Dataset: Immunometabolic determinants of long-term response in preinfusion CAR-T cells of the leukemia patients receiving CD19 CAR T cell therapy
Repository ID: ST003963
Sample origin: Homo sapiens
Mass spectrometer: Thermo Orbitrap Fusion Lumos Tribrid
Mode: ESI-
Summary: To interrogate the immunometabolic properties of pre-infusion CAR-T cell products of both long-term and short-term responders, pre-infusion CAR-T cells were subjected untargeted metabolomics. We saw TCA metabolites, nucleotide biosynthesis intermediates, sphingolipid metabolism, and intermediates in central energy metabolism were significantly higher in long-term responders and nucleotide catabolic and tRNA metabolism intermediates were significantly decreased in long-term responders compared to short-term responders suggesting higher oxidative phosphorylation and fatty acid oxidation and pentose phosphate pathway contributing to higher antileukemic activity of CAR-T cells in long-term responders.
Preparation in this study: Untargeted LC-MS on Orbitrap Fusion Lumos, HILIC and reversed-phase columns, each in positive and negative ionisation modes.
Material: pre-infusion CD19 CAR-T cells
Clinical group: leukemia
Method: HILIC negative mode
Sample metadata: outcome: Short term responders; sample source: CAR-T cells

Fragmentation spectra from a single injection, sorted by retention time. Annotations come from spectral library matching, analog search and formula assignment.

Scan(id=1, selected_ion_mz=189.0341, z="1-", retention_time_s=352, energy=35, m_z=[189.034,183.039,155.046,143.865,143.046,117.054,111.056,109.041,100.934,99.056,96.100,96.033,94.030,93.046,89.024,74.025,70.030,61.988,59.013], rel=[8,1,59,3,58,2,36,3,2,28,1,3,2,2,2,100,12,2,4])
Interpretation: Ion formula C6H9N2O3S-; adduct and structure open. Likely class: Carboxylic acids and derivatives.
Peak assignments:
m/z 59.013 C2H3O2-
m/z 70.030 C3H4NO-
m/z 74.025 C2H4NO2-
m/z 99.056 C4H7N2O- (C2H2O2S lost)
m/z 111.056 C5H7N2O- (CH2O2S lost)
m/z 143.046 C5H7N2O3- (CH2S lost)
m/z 155.046 C6H7N2O3- (H2S lost)
m/z 189.034 C6H9N2O3S- (precursor)

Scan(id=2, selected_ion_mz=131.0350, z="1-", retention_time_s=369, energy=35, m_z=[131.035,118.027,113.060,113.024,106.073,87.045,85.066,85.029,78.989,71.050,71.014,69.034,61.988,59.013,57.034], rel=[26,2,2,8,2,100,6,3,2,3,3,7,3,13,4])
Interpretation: Ion formula C5H7O4-; adduct and structure open.
Peak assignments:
m/z 59.013 C2H3O2- (C3H4O2 lost)
m/z 69.034 C4H5O- (CH2O3 lost)
m/z 87.045 C4H7O2- (CO2 lost)
m/z 113.024 C5H5O3- (H2O lost)
m/z 131.035 C5H7O4- (precursor)

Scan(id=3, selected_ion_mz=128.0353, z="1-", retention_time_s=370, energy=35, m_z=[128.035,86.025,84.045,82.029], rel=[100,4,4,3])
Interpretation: Ion formula C5H6NO3-; adduct and structure open. Likely class: Carboxylic acids and derivatives.
Peak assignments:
m/z 82.029 C4H4NO- (CH2O2 lost)
m/z 84.045 C4H6NO- (CO2 lost)
m/z 86.025 C3H4NO2- (C2H2O lost)
m/z 128.035 C5H6NO3- (precursor)

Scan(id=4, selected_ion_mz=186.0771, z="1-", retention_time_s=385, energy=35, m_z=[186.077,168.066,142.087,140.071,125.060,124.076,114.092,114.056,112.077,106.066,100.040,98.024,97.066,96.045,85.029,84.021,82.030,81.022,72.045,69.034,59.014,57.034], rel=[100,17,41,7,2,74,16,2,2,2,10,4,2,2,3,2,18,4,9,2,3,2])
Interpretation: Ion formula C8H12NO4-; adduct and structure open.
Peak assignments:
m/z 72.045 C3H6NO-
m/z 82.030 C4H4NO-
m/z 85.029 C4H5O2-
m/z 98.024 C4H4NO2- (C4H8O2 lost)
m/z 100.040 C4H6NO2- (C4H6O2 lost)
m/z 114.092 C6H12NO- (C2O3 lost)
m/z 124.076 C7H10NO- (CH2O3 lost)
m/z 140.071 C7H10NO2- (CH2O2 lost)
m/z 142.087 C7H12NO2- (CO2 lost)
m/z 168.066 C8H10NO3- (H2O lost)
m/z 186.077 C8H12NO4- (precursor)

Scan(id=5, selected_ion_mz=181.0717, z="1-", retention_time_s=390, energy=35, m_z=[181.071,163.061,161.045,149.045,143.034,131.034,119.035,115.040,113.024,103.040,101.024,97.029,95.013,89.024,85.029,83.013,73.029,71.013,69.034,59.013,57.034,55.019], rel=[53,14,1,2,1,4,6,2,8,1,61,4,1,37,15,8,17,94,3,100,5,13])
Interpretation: C6H14O6, [M-H]-: Mannitol or an isomer (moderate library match). OCC(O)C(O)C(O)C(O)CO. Belongs to Organic oxygen compounds / Organooxygen compounds.
Peak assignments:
m/z 55.019 C3H3O-
m/z 57.034 C3H5O-
m/z 59.013 C2H3O2-
m/z 69.034 C4H5O-
m/z 71.013 C3H3O2-
m/z 73.029 C3H5O2-
m/z 83.013 C4H3O2- (C2H10O4 lost)
m/z 85.029 C4H5O2- (C2H8O4 lost)
m/z 89.024 C3H5O3- (C3H8O3 lost)
m/z 95.013 C5H3O2- (CH10O4 lost)
m/z 97.029 C5H5O2- (CH8O4 lost)
m/z 101.024 C4H5O3- (C2H8O3 lost)
m/z 113.024 C5H5O3- (CH8O3 lost)
m/z 115.040 C5H7O3- (CH6O3 lost)
m/z 119.035 C4H7O4- (C2H6O2 lost)
m/z 131.034 C5H7O4- (CH6O2 lost)
m/z 149.045 C5H9O5- (CH4O lost)
m/z 163.061 C6H11O5- (H2O lost)
m/z 181.071 C6H13O6- (precursor)

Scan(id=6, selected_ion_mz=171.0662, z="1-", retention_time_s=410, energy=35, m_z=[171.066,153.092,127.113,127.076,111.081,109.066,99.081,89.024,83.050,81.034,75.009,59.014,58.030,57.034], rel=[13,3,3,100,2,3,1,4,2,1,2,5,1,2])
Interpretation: Ion C8H11O4-, likely [M-H]- of C8H12O4; structure open.
Peak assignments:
m/z 59.014 C2H3O2-
m/z 127.076 C7H11O2- (CO2 lost)
m/z 171.066 C8H11O4- (precursor)

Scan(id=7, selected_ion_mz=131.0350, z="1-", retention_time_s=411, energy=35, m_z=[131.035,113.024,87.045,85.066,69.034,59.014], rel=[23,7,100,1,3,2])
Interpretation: Ion formula C5H7O4-; adduct and structure open.
Peak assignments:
m/z 87.045 C4H7O2- (CO2 lost)
m/z 113.024 C5H5O3- (H2O lost)
m/z 131.035 C5H7O4- (precursor)

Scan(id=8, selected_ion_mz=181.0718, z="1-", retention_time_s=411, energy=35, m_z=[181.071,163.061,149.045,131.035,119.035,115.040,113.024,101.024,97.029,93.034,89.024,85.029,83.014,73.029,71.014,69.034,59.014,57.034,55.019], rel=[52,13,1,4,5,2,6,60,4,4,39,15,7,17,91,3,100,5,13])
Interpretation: Tentative: Mannitol (C6H14O6, [M-H]-), OCC(O)C(O)C(O)C(O)CO, or a close isomer. Belongs to Organic oxygen compounds / Organooxygen compounds.
Peak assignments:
m/z 55.019 C3H3O-
m/z 57.034 C3H5O-
m/z 59.014 C2H3O2-
m/z 71.014 C3H3O2-
m/z 73.029 C3H5O2-
m/z 83.014 C4H3O2- (C2H10O4 lost)
m/z 85.029 C4H5O2- (C2H8O4 lost)
m/z 89.024 C3H5O3- (C3H8O3 lost)
m/z 97.029 C5H5O2- (CH8O4 lost)
m/z 101.024 C4H5O3- (C2H8O3 lost)
m/z 113.024 C5H5O3- (CH8O3 lost)
m/z 115.040 C5H7O3- (CH6O3 lost)
m/z 119.035 C4H7O4- (C2H6O2 lost)
m/z 131.035 C5H7O4- (CH6O2 lost)
m/z 149.045 C5H9O5- (CH4O lost)
m/z 163.061 C6H11O5- (H2O lost)
m/z 181.071 C6H13O6- (precursor)

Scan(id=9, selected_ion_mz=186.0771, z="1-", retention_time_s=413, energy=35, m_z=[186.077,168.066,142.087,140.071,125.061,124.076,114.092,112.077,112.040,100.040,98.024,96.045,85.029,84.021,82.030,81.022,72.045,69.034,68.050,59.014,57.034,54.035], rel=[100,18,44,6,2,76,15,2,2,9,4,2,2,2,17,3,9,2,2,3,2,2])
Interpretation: Ion formula C8H12NO4-; adduct and structure open.
Peak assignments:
m/z 59.014 C2H3O2-
m/z 72.045 C3H6NO-
m/z 82.030 C4H4NO-
m/z 98.024 C4H4NO2- (C4H8O2 lost)
m/z 100.040 C4H6NO2- (C4H6O2 lost)
m/z 114.092 C6H12NO- (C2O3 lost)
m/z 124.076 C7H10NO- (CH2O3 lost)
m/z 140.071 C7H10NO2- (CH2O2 lost)
m/z 142.087 C7H12NO2- (CO2 lost)
m/z 168.066 C8H10NO3- (H2O lost)
m/z 186.077 C8H12NO4- (precursor)

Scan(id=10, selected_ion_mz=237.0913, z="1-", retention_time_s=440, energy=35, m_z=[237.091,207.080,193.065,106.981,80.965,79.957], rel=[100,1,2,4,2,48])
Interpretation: 4-(2-Hydroxyethyl)-1-piperazineethanesulfonic acid, C8H18N2O4S, [M-H]-, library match (level 2). SMILES O=S(=O)(O)CCN1CCN(CCO)CC1. (Organoheterocyclic compounds / Diazinanes).
Peak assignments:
m/z 80.965 HO3S-
m/z 106.981 C2H3O3S-
m/z 193.065 C6H13N2O3S- (C2H4O lost)
m/z 207.080 C7H15N2O3S- (CH2O lost)
m/z 237.091 C8H17N2O4S- (precursor)

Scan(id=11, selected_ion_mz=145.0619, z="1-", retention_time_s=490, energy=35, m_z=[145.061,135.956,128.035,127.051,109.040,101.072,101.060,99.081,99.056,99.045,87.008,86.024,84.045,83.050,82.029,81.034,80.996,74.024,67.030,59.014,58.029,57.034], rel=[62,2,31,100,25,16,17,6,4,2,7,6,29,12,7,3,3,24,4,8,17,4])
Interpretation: Level 2: Glutamine | C5H10N2O3 | [M-H]- | N=C(O)CCC(N)C(=O)O Ambiguous: Ala-gly (CC(N)C(=O)NCC(=O)O) fits too. (Organic acids and derivatives / Carboxylic acids and derivatives).
Peak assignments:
m/z 58.029 C2H4NO- (C3H5NO2 lost)
m/z 67.030 C3H3N2- (C2H6O3 lost)
m/z 74.024 C2H4NO2- (C3H5NO lost)
m/z 82.029 C4H4NO- (CH5NO2 lost)
m/z 84.045 C4H6NO- (CH3NO2 lost)
m/z 86.024 C3H4NO2- (C2H5NO lost)
m/z 101.072 C4H9N2O- (CO2 lost)
m/z 109.040 C5H5N2O- (2 H2O lost)
m/z 127.051 C5H7N2O2- (H2O lost)
m/z 128.035 C5H6NO3- (NH3 lost)
m/z 145.061 C5H9N2O3- (precursor)

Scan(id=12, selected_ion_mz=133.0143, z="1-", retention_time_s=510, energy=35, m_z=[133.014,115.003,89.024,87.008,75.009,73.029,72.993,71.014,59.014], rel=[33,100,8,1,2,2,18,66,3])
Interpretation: Ion formula C4H5O5-; adduct and structure open. Likely class: Hydroxy acids and derivatives. May be an in-source fragment.
Peak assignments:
m/z 71.014 C3H3O2- (CH2O3 lost)
m/z 72.993 C2HO3- (C2H4O2 lost)
m/z 89.024 C3H5O3- (CO2 lost)
m/z 115.003 C4H3O4- (H2O lost)
m/z 133.014 C4H5O5- (precursor)

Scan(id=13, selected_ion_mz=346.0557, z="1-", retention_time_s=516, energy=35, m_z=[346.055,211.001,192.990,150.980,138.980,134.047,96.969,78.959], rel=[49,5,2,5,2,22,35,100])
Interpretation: [M-H]-, C10H14N5O7P, Nc1ncnc2c1ncn2C1OC(COP(=O)(O)O)C(O)C1O, adenosine 5'-monophosphate [level 2] The isomer 3'-AMP (Nc1ncnc2c1ncn2C1OC(CO)C(OP(=O)(O)O)C1O) fits about as well. Compound class: Nucleosides, nucleotides, and analogues / Purine nucleotides.
Peak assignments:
m/z 78.959 O3P-
m/z 96.969 H2O4P-
m/z 134.047 C5H4N5-
m/z 138.980 C2H4O5P-
m/z 192.990 C5H6O6P-
m/z 211.001 C5H8O7P-
m/z 346.055 C10H13N5O7P- (precursor)

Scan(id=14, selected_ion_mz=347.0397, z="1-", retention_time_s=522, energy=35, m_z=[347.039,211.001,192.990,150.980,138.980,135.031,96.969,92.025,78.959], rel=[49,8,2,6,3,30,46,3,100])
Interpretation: Inosine-5'-monophosphate, C10H13N4O8P, [M-H]-, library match (level 2). SMILES OC1C(COP(=O)(O)O)OC(n2cnc3c(=O)[nH]cnc32)C1O. Class: Nucleosides, nucleotides, and analogues / Purine nucleotides.
Peak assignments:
m/z 78.959 O3P- metaphosphate
m/z 92.025 C4H2N3-
m/z 96.969 H2O4P- dihydrogen phosphate
m/z 135.031 C5H3N4O- from *n1cnc2c(=O)[nH]cnc21
m/z 138.980 C2H4O5P-
m/z 150.980 C3H4O5P-
m/z 192.990 C5H6O6P-
m/z 211.001 C5H8O7P- from *C1OC(COP(=O)(O)O)C(O)C1O
m/z 347.039 C10H12N4O8P- (precursor)

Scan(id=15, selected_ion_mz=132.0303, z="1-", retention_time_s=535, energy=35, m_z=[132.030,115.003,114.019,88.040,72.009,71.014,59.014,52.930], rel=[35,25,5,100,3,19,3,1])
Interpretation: Aspartic acid, NC(CC(=O)O)C(=O)O; C4H7NO4, [M-H]-. No standard was run. Likely class: Carboxylic acids and derivatives.
Candidates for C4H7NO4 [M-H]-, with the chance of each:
Aspartic acid, NC(CC(=O)O)C(=O)O, p=97%
none of these, p=3%
Peak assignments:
m/z 71.014 C3H3O2- (CH3NO2 lost)
m/z 88.040 C3H6NO2- (CO2 lost)
m/z 114.019 C4H4NO3- (H2O lost)
m/z 115.003 C4H3O4- (NH3 lost)
m/z 132.030 C4H6NO4- (precursor)

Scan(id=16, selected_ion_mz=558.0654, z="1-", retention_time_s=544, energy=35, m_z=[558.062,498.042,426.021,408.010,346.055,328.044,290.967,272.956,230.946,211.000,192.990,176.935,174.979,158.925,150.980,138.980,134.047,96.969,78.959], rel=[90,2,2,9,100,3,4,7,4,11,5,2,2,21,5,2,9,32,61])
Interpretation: [M-H]- of C15H23N5O14P2: Adenosine 5'-diphosphoribose, Nc1ncnc2c1ncn2C1OC(COP(=O)(O)OP(=O)(O)OCC(O)C(O)C(O)C=O)C(O)C1O, or an isomer much like it. Likely class: Purine nucleotides.
Candidates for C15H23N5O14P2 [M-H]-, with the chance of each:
Adenosine 5'-diphosphoribose, Nc1ncnc2c1ncn2C1OC(COP(=O)(O)OP(=O)(O)OCC2OC(O)C(O)C2O)C(O)C1O, p=46%
none of these, p=54%
Peak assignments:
m/z 78.959 O3P-
m/z 96.969 H2O4P-
m/z 134.047 C5H4N5-
m/z 150.980 C3H4O5P-
m/z 192.990 C5H6O6P-
m/z 211.000 C5H8O7P-
m/z 230.946 C3H5O8P2-
m/z 272.956 C5H7O9P2-
m/z 290.967 C5H9O10P2-
m/z 346.055 C10H13N5O7P-
m/z 408.010 C10H12N5O9P2-
m/z 558.062 C15H22N5O14P2- (precursor)

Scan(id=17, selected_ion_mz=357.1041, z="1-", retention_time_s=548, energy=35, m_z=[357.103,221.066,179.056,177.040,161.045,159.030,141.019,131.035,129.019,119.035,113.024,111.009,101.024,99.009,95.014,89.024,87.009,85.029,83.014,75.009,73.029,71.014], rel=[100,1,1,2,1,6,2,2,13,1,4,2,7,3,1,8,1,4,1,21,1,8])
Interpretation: [M-H]-, C12H22O12, OC(=O)C(O)C(O)C(OC1OC(CO)C(O)C(O)C1O)C(O)CO, Lactobionic acid [level 2] Stereochemistry is not determined. Compound class: Lipids and lipid-like molecules > Fatty Acyls.
Peak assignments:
m/z 71.014 C3H3O2-
m/z 73.029 C3H5O2-
m/z 75.009 C2H3O3-
m/z 83.014 C4H3O2-
m/z 85.029 C4H5O2-
m/z 87.009 C3H3O3-
m/z 89.024 C3H5O3-
m/z 95.014 C5H3O2-
m/z 99.009 C4H3O3-
m/z 101.024 C4H5O3-
m/z 111.009 C5H3O3-
m/z 113.024 C5H5O3-
m/z 119.035 C4H7O4-
m/z 129.019 C5H5O4-
m/z 131.035 C5H7O4-
m/z 141.019 C6H5O4-
m/z 159.030 C6H7O5-
m/z 161.045 C6H9O5-
m/z 177.040 C6H9O6-
m/z 179.056 C6H11O6-
m/z 221.066 C8H13O7-
m/z 357.103 C12H21O12- (precursor)

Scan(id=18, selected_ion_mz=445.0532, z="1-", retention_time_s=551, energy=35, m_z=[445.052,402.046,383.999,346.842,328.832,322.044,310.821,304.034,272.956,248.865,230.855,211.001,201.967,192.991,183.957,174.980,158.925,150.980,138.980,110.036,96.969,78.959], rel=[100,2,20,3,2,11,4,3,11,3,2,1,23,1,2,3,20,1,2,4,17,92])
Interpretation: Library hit: Cdp-ethanolamine; C11H20N4O11P2; [M-H]-; NCCOP(=O)(O)OP(=O)(O)OCC1OC(n2ccc(N)nc2=O)C(O)C1O. Belongs to Pyrimidine nucleotides.
Peak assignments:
m/z 78.959 O3P- metaphosphate
m/z 96.969 H2O4P- dihydrogen phosphate
m/z 110.036 C4H4N3O- from *n1ccc(N)nc1=O
m/z 138.980 C2H4O5P-
m/z 174.980 C5H4O5P-
m/z 183.957 C2H4NO5P2-
m/z 201.967 C2H6NO6P2-
m/z 272.956 C5H7O9P2-
m/z 304.034 C9H11N3O7P- from *P(=O)(O)OCC1OC(n2ccc(N)nc2=O)C(O)C1O
m/z 322.044 C9H13N3O8P- from *OP(=O)(O)OCC1OC(n2ccc(N)nc2=O)C(O)C1O
m/z 383.999 C9H12N3O10P2- from *P(=O)(O)OP(=O)(O)OCC1OC(n2ccc(N)nc2=O)C(O)C1O
m/z 402.046 C10H18N3O10P2- (HNCO lost)
m/z 445.052 C11H19N4O11P2- (precursor)

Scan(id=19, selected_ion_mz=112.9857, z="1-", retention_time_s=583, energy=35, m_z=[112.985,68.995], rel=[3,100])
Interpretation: Ion formula C2F3O2-; adduct and structure open. May be an in-source fragment.
Peak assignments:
m/z 68.995 CF3- (CO2 lost)
m/z 112.985 C2F3O2- (precursor)

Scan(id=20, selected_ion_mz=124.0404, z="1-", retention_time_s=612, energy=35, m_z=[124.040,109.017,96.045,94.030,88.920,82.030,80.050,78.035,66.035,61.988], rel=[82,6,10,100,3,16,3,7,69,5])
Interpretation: Ion formula C6H6NO2-; adduct and structure open. Likely class: Organooxygen compounds.
Peak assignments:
m/z 66.035 C4H4N- (C2H2O2 lost)
m/z 78.035 C5H4N- (CH2O2 lost)
m/z 82.030 C4H4NO- (C2H2O lost)
m/z 94.030 C5H4NO- (CH2O lost)
m/z 96.045 C5H6NO- (CO lost)
m/z 124.040 C6H6NO2- (precursor)

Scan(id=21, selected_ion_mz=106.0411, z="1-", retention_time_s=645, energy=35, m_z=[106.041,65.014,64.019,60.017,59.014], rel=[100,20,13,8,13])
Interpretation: Ion formula C5H4N3-; adduct and structure open. May be an in-source fragment.
Peak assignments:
m/z 64.019 C4H2N- (CH2N2 lost)
m/z 65.014 C3HN2- (C2H3N lost)
m/z 106.041 C5H4N3- (precursor)

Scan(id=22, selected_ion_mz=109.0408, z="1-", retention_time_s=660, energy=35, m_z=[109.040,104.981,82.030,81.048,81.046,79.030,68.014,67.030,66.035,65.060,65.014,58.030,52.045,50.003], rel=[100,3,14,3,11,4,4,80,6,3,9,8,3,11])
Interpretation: Ion C5H5N2O-, likely [M-H]- of C5H6N2O; structure open.
Candidates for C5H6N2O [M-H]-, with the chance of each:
N-[(Z)-2-cyanoethenyl]acetamide, CC(=O)NC=CC#N, p=34%
N-(1-cyanoethenyl)acetamide, C=C(C#N)NC(C)=O, p=12%
1-Acetylimidazole, CC(=O)n1ccnc1, p=4%
none of these, p=50%
Peak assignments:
m/z 50.003 C3N- (C2H5NO lost)
m/z 65.014 C3HN2- (C2H4O lost)
m/z 66.035 C4H4N- (HNCO lost)
m/z 67.030 C3H3N2- (C2H2O lost)
m/z 68.014 C3H2NO- (C2H3N lost)
m/z 79.030 C4H3N2- (CH2O lost)
m/z 81.046 C4H5N2- (CO lost)
m/z 82.030 C4H4NO- (HCN lost)
m/z 109.040 C5H5N2O- (precursor)

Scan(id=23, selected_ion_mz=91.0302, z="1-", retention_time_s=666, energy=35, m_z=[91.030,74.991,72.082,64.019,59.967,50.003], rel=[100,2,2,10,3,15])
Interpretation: Ion C5H3N2-, likely [M-H]- of C5H4N2; structure open.
Candidates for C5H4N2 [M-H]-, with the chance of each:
Pyrrole-2-carbonitrile, N#Cc1ccc[nH]1, p=34%
1H-pyrrole-3-carbonitrile, N#Cc1cc[nH]c1, p=6%
pent-2-enedinitrile, N#CC=CCC#N, p=3%
none of these, p=57%
Peak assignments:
m/z 50.003 C3N- (C2H3N lost)
m/z 64.019 C4H2N- (HCN lost)
m/z 91.030 C5H3N2- (precursor)

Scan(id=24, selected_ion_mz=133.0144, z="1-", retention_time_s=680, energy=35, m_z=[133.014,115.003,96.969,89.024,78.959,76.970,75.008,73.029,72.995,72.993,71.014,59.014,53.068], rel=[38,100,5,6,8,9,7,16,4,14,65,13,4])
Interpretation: Ion formula C4H5O5-; adduct and structure open.
Peak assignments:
m/z 59.014 C2H3O2- (C2H2O3 lost)
m/z 71.014 C3H3O2- (CH2O3 lost)
m/z 72.993 C2HO3- (C2H4O2 lost)
m/z 75.008 C2H3O3- (C2H2O2 lost)
m/z 89.024 C3H5O3- (CO2 lost)
m/z 115.003 C4H3O4- (H2O lost)
m/z 133.014 C4H5O5- (precursor)

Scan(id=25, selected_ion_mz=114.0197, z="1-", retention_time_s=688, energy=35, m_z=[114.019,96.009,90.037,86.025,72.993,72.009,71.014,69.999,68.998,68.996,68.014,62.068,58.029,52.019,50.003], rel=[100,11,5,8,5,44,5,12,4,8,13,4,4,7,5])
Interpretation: Ion formula C4H4NO3-; adduct and structure open.
Peak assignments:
m/z 50.003 C3N- (CH2O2 + H2O lost)
m/z 52.019 C3H2N- (CH2O3 lost)
m/z 58.029 C2H4NO- (C2O2 lost)
m/z 68.014 C3H2NO- (CH2O2 lost)
m/z 68.998 C3HO2- (CH3NO lost)
m/z 71.014 C3H3O2- (HNCO lost)
m/z 72.009 C2H2NO2- (C2H2O lost)
m/z 72.993 C2HO3- (C2H3N lost)
m/z 86.025 C3H4NO2- (CO lost)
m/z 96.009 C4H2NO2- (H2O lost)
m/z 114.019 C4H4NO3- (precursor)
